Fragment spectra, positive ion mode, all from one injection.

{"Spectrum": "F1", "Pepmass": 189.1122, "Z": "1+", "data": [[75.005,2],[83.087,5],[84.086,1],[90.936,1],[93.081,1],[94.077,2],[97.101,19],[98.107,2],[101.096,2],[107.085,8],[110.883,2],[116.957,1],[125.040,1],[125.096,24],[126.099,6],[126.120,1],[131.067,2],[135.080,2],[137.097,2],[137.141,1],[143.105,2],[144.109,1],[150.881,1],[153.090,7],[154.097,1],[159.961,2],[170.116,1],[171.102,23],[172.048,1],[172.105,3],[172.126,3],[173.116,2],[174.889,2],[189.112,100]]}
Level 3: C9H16O4 | [M+H]+ | Azelaic acid or isomer | O=C(O)CCCCCCCC(=O)O. Retention time: 3.2 min.

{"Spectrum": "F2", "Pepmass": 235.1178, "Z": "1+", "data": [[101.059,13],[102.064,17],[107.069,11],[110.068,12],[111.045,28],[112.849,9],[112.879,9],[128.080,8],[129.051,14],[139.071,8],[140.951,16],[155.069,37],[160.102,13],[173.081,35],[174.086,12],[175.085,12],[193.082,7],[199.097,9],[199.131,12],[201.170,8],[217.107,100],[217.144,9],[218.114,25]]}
Ion C10H19O6+, likely [M+H]+ of C10H18O6; structure open. Retention time: 2.4 min.
Structure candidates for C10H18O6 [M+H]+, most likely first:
- bis(2-hydroxyethyl) hexanedioate, O=C(CCCCC(=O)OCCO)OCCO: 0.25
- 6-[2-(2-hydroxyethoxy)ethoxy]-6-oxohexanoic acid, O=C(O)CCCCC(=O)OCCOCCO: 0.13
- other: 0.62

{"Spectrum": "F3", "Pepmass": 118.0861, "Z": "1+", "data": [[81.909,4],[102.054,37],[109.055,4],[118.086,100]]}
The ion is C5H12NO2+. Retention time: 2.1 min.

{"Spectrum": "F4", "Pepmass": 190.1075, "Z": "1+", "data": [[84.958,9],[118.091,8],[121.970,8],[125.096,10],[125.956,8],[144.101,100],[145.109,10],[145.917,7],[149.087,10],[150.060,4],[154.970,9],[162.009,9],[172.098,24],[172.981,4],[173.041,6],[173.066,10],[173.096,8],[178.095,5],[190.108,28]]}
The ion is C8H16NO4+. Retention time: 2.1 min.

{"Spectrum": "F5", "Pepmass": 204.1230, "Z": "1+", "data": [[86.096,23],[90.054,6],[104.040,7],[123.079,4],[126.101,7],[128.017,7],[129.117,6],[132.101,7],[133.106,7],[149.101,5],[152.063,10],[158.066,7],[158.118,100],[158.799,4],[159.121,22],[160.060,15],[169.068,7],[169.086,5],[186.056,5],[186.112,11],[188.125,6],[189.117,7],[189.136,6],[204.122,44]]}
The ion is C9H18NO4+. Retention time: 2.7 min.

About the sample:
Organism: Homo sapiens
Mass spectrometer: maXis
Sample: material: skin swab, Face; method: C18 positive ESI, maXis Q-TOF; clinical group: healthy; time: week 9; treatment: personal products resumed
Title: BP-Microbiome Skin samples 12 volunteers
